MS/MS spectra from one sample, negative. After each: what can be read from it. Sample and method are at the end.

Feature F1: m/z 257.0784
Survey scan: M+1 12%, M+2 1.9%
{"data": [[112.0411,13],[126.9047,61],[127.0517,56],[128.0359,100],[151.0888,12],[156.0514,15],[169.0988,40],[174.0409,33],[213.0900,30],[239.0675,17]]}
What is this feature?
Composition C10H13N2O6-; not identified further. Likely class: Carboxylic acids and derivatives. (p = 0.98). tR 25 s.
Assigned peaks: 112.0411 = C5H6NO2- loss of C5H7NO4; 127.0517 = C5H7N2O2- loss of C5H6O4; 128.0359 = C5H6NO3- loss of C5H7NO3; 151.0888 = C8H11N2O- loss of C2H2O5; 169.0988 = C8H13N2O2- loss of C2O4; 174.0409 = C6H8NO5- loss of C4H5NO; 239.0675 = C10H11N2O5- loss of H2O

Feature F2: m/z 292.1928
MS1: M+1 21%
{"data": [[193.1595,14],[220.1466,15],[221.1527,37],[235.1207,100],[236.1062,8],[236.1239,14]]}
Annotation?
Ion C17H26NO3-, likely [M-H]- of C17H27NO3; structure open. (p = 0.97). tR 376 s.
Assigned peaks: 193.1595 = C13H21O- loss of C4H5NO2; 220.1466 = C14H20O2-•; 235.1207 = C13H17NO3-•

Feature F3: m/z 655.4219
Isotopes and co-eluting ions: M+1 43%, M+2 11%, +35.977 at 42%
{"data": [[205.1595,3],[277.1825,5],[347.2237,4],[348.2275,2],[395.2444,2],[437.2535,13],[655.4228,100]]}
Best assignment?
Ion C39H59O8-, likely [M-H]- of C39H60O8; structure open. Likely class: Benzene and substituted derivatives. (p = 0.98). tR 549 s.
Assigned peaks: 205.1595 = C14H21O-; 347.2237 = C21H31O4-; 395.2444 = C22H35O6-; 437.2535 = C24H37O7-; 655.4228 = C39H59O8- precursor
Chance of each structure for C39H60O8 [M-H]-: CC(C)(C)c1cc(CCC(=O)OCC(CO)(CO)COC(=O)CCc2cc(C(C)(C)C)c(O)c(C(C)(C)C)c2)cc(C(C)(C)C)c1O (0.60); none of these (0.40)

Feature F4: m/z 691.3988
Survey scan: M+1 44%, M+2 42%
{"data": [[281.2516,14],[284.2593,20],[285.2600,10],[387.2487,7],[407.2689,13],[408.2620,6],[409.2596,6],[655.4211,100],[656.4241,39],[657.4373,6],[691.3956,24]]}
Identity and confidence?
Ion C39H60ClO8-, likely [M+Cl]- of C39H60O8; structure open. Likely class: Benzene and substituted derivatives. This ion alone may not settle the call. (p = 0.90). tR 549 s.
Assigned peaks: 409.2596 = C23H37O6-; 655.4211 = C39H59O8- loss of HCl; 691.3956 = C39H60ClO8- precursor

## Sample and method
Source: Asparagopsis taxiformis
Mass spectrometer: Bruker timsTOF
Sample metadata: sampling year: 2022; material: gametophyte thalli; extract: crude extract; time: Fall
Title: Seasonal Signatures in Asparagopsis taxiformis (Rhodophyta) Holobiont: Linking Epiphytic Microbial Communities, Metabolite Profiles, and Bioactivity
